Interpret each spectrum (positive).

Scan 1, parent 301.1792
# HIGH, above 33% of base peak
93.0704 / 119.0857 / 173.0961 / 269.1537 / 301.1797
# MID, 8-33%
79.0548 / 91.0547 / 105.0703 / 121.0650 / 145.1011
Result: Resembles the [M+H]+ spectrum of 4-Androsten-11beta-ol-3,17-dione (CC12CC(O)C3C(CCC4=CC(=O)CCC43C)C1CCC2=O, m/z 303.1955); the precursor differs by -H2. Likely C19H24O3, observed as [M+H]+. The formula is firmer than the structure. RT = 10.3 min.
Peak formulas, by exact mass: 79.0548 = C6H7+; 91.0547 = C7H7+; 93.0704 = C7H9+; 105.0703 = C8H9+; 119.0857 = C9H11+; 121.0650 = C8H9O+; 173.0961 = C12H13O+; 301.1797 = precursor

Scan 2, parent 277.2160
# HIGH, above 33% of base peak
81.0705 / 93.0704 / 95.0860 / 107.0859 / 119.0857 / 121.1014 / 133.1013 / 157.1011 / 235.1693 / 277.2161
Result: The ion is C18H29O2+. RT = 10.4 min.
Peak formulas, by exact mass: 81.0705 = C6H9+; 93.0704 = C7H9+; 95.0860 = C7H11+; 107.0859 = C8H11+; 119.0857 = C9H11+; 121.1014 = C9H13+; 235.1693 = C15H23O2+ (C3H6 lost); 277.2161 = precursor

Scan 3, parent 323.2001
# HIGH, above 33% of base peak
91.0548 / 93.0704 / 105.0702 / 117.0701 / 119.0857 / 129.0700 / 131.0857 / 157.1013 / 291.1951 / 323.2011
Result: The ion is C22H27O2+. RT = 10.1 min.
Peak formulas, by exact mass: 91.0548 = C7H7+; 93.0704 = C7H9+; 105.0702 = C8H9+; 117.0701 = C9H9+; 119.0857 = C9H11+; 129.0700 = C10H9+; 131.0857 = C10H11+; 157.1013 = C12H13+; 323.2011 = precursor

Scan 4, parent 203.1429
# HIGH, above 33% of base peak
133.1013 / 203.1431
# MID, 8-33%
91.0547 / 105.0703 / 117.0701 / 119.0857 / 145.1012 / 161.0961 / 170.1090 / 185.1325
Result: The ion is C14H19O+. RT = 10.3 min.
Peak formulas, by exact mass: 91.0547 = C7H7+; 105.0703 = C8H9+ (C6H10O lost); 117.0701 = C9H9+ (C5H10O lost); 119.0857 = C9H11+ (C5H8O lost); 161.0961 = C11H13O+ (C3H6 lost); 170.1090 = C13H14+•; 185.1325 = C14H17+ (H2O lost); 203.1431 = precursor

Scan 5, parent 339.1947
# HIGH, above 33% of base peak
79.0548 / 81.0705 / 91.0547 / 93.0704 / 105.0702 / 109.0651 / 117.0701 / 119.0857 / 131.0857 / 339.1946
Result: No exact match. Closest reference: Gestoden, C#CC1(O)C=CC2C3CC=C4CC(=O)CCC4C3CCC21CC ([M+H]+ 311.2006), shifted by +27.9949 (+CO). That gives C22H26O3 ([M+H]+). The formula is firmer than the structure. RT = 10.3 min.
Peak formulas, by exact mass: 79.0548 = C6H7+; 81.0705 = C6H9+; 91.0547 = C7H7+; 93.0704 = C7H9+; 105.0702 = C8H9+; 109.0651 = C7H9O+; 117.0701 = C9H9+; 119.0857 = C9H11+; 131.0857 = C10H11+; 339.1946 = precursor

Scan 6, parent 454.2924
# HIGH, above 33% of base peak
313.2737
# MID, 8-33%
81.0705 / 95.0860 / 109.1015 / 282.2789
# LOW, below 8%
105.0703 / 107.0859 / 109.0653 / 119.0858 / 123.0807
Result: lysophosphatidylethanolamine; LPE 16:0; C21H44NO7P; [M+H]+. RT = 10.2 min.
Peak formulas, by exact mass: 81.0705 = C6H9+; 95.0860 = C7H11+; 105.0703 = C8H9+; 107.0859 = C8H11+; 109.0653 = C7H9O+; 109.1015 = C8H13+; 119.0858 = C9H11+; 123.0807 = C8H11O+; 282.2789 = C18H36NO+; 313.2737 = C19H37O3+

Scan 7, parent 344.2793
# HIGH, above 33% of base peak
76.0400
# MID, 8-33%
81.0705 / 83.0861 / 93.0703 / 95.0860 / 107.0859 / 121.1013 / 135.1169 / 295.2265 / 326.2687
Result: The ion is C19H38NO4+. Likely class: Carboxylic acids and derivatives. RT = 10.6 min.
Peak formulas, by exact mass: 76.0400 = C2H6NO2+; 81.0705 = C6H9+; 83.0861 = C6H11+; 93.0703 = C7H9+; 95.0860 = C7H11+; 107.0859 = C8H11+; 121.1013 = C9H13+; 135.1169 = C10H15+; 295.2265 = C18H31O3+ (CH7NO lost); 326.2687 = C19H36NO3+ (H2O lost)

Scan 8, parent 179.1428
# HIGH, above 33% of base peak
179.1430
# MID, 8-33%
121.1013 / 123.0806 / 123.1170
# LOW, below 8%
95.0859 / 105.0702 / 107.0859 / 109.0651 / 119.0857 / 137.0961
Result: Ion C12H19O+, likely [M+H]+ of C12H18O; structure open. RT = 10.0 min.
Peak formulas, by exact mass: 95.0859 = C7H11+ (C5H8O lost); 105.0702 = C8H9+ (C4H10O lost); 107.0859 = C8H11+ (C4H8O lost); 109.0651 = C7H9O+ (C5H10 lost); 119.0857 = C9H11+ (C3H8O lost); 121.1013 = C9H13+ (C3H6O lost); 123.0806 = C8H11O+ (C4H8 lost); 123.1170 = C9H15+ (C3H4O lost); 137.0961 = C9H13O+ (C3H6 lost); 179.1430 = precursor

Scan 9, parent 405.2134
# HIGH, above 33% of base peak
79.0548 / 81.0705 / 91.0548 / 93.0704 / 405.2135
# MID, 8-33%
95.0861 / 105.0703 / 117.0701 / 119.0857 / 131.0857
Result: Formula only (level 4): C19H32O9, [M+H]+. RT = 10.2 min.
Peak formulas, by exact mass: 79.0548 = C6H7+; 81.0705 = C6H9+; 91.0548 = C7H7+; 93.0704 = C7H9+; 95.0861 = C7H11+; 105.0703 = C8H9+; 117.0701 = C9H9+; 119.0857 = C9H11+; 131.0857 = C10H11+; 405.2135 = precursor

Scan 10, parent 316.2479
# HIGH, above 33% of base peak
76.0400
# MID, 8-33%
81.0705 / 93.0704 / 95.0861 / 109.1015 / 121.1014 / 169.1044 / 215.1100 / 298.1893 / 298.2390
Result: The ion is C17H34NO4+. Likely class: Carboxylic acids and derivatives. RT = 10.1 min.
Peak formulas, by exact mass: 76.0400 = C2H6NO2+; 81.0705 = C6H9+; 93.0704 = C7H9+; 95.0861 = C7H11+; 109.1015 = C8H13+; 121.1014 = C9H13+; 298.2390 = C17H32NO3+ (H2O lost)

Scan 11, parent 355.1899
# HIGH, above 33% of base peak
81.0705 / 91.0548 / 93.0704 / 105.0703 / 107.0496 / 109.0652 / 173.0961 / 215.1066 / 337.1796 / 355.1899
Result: The ion is C22H27O4+. RT = 10.0 min.
Peak formulas, by exact mass: 81.0705 = C6H9+; 91.0548 = C7H7+; 93.0704 = C7H9+; 105.0703 = C8H9+; 107.0496 = C7H7O+; 109.0652 = C7H9O+; 173.0961 = C12H13O+; 215.1066 = C14H15O2+; 337.1796 = C22H25O3+ (H2O lost); 355.1899 = precursor

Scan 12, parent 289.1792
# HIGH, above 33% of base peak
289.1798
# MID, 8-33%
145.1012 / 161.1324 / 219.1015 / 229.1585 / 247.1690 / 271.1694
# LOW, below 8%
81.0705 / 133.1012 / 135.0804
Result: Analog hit: a known compound | CC(=O)OCC(=CC(=O)O)CCC1=C(C)CC(=O)C2C(C)(C)CCCC12C | [M+H]+ | delta -88.0524 | -C4H8O2. That gives C18H24O3 ([M+H]+). The formula is firmer than the structure. RT = 10.5 min.
Peak formulas, by exact mass: 81.0705 = C6H9+; 135.0804 = C9H11O+; 161.1324 = C12H17+; 229.1585 = C16H21O+ (C2H4O2 lost); 289.1798 = precursor

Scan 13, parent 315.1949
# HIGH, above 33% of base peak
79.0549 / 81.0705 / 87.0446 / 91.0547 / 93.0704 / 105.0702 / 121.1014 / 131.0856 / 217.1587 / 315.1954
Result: The ion is C20H27O3+. RT = 10.3 min.
Peak formulas, by exact mass: 79.0549 = C6H7+; 81.0705 = C6H9+; 87.0446 = C4H7O2+; 91.0547 = C7H7+; 93.0704 = C7H9+; 105.0702 = C8H9+; 121.1014 = C9H13+; 131.0856 = C10H11+; 217.1587 = C15H21O+ (C5H6O2 lost); 315.1954 = precursor

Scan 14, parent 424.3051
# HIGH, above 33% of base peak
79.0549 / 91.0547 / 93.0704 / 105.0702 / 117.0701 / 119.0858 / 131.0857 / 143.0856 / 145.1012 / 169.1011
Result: Ion C24H42NO5+, likely [M+NH4]+ of C24H38O5; structure open. RT = 10.1 min.
Peak formulas, by exact mass: 79.0549 = C6H7+; 91.0547 = C7H7+; 93.0704 = C7H9+; 105.0702 = C8H9+; 117.0701 = C9H9+; 119.0858 = C9H11+; 131.0857 = C10H11+; 143.0856 = C11H11+; 169.1011 = C13H13+

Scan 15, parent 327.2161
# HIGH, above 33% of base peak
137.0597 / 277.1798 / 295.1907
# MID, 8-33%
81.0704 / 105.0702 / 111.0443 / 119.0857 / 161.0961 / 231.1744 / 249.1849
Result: Ion C18H31O5+, likely [M+H]+ of C18H30O5; structure open. RT = 9.9 min.
Candidates for C18H30O5 [M+H]+, with the chance of each: 11-(2-methoxy-3,4-dimethyl-5-oxofuran-2-yl)undecanoic acid, COC1(CCCCCCCCCCC(=O)O)OC(=O)C(C)=C1C, p=0.41; COC(=O)CCCCCCCCCCC1(O)OC(=O)C(C)=C1C, p=0.11; none of these, p=0.48
Peak formulas, by exact mass: 81.0704 = C6H9+; 105.0702 = C8H9+; 111.0443 = C6H7O2+; 119.0857 = C9H11+; 137.0597 = C8H9O2+; 161.0961 = C11H13O+; 231.1744 = C16H23O+ (C2H8O4 lost); 249.1849 = C16H25O2+ (C2H6O3 lost); 277.1798 = C17H25O3+ (CH6O2 lost); 295.1907 = C17H27O4+ (CH4O lost)

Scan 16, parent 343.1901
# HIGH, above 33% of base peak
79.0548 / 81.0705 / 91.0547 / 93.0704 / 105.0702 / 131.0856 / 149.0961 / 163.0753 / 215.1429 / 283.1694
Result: The ion is C21H27O4+. RT = 10.5 min.
Peak formulas, by exact mass: 79.0548 = C6H7+; 81.0705 = C6H9+; 91.0547 = C7H7+; 93.0704 = C7H9+; 105.0702 = C8H9+; 131.0856 = C10H11+; 149.0961 = C10H13O+; 163.0753 = C10H11O2+; 215.1429 = C15H19O+; 283.1694 = C19H23O2+ (C2H4O2 lost)

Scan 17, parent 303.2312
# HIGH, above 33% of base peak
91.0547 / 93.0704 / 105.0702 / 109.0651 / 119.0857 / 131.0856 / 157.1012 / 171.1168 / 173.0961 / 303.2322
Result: The ion is C20H31O2+. RT = 10.4 min.
Peak formulas, by exact mass: 91.0547 = C7H7+; 93.0704 = C7H9+; 105.0702 = C8H9+; 109.0651 = C7H9O+; 119.0857 = C9H11+; 131.0856 = C10H11+; 157.1012 = C12H13+; 171.1168 = C13H15+; 173.0961 = C12H13O+; 303.2322 = precursor

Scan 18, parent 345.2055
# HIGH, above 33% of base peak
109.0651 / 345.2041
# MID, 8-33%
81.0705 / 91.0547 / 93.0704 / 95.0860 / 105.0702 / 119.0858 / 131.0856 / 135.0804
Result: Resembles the [M+H]+ spectrum of 4-Androsten-11beta-ol-3,17-dione (CC12CC(O)C3C(CCC4=CC(=O)CCC43C)C1CCC2=O, m/z 303.1955); the precursor differs by +C2H2O. Ion C21H29O4+, neutral C21H28O4. The formula is firmer than the structure. RT = 10.2 min.
Peak formulas, by exact mass: 81.0705 = C6H9+; 91.0547 = C7H7+; 93.0704 = C7H9+; 95.0860 = C7H11+; 105.0702 = C8H9+; 109.0651 = C7H9O+; 119.0858 = C9H11+; 131.0856 = C10H11+; 135.0804 = C9H11O+; 345.2041 = precursor

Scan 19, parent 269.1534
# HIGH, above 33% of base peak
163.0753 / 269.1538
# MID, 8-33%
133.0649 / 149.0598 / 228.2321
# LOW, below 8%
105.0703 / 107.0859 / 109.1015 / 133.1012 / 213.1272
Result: The ion is C18H21O2+. RT = 10.7 min.
Peak formulas, by exact mass: 105.0703 = C8H9+; 107.0859 = C8H11+; 109.1015 = C8H13+; 133.0649 = C9H9O+; 149.0598 = C9H9O2+; 163.0753 = C10H11O2+; 213.1272 = C15H17O+ (C3H4O lost); 269.1538 = precursor

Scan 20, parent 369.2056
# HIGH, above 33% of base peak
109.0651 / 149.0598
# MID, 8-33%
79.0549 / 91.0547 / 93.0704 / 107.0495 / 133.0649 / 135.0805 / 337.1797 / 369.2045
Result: The ion is C23H29O4+. RT = 10.7 min.
Peak formulas, by exact mass: 79.0549 = C6H7+; 91.0547 = C7H7+; 93.0704 = C7H9+; 107.0495 = C7H7O+; 109.0651 = C7H9O+; 133.0649 = C9H9O+; 135.0805 = C9H11O+; 149.0598 = C9H9O2+; 337.1797 = C22H25O3+ (CH4O lost); 369.2045 = precursor

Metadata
Source given for the study: environmental samples
Instrument: Q Exactive
Study design: Seawater dissolved organic matter from a California red tide event was profiled by LC-MS/MS in positive mode. Samples were acquired with standard data-dependent acquisition and with IODA-guided acquisition, across several sample types and sites with triplicate injections.
Preparation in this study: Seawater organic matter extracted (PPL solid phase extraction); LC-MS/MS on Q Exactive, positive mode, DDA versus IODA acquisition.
Material: seawater dissolved organic matter
Method: IODA acquisition, positive mode
Study: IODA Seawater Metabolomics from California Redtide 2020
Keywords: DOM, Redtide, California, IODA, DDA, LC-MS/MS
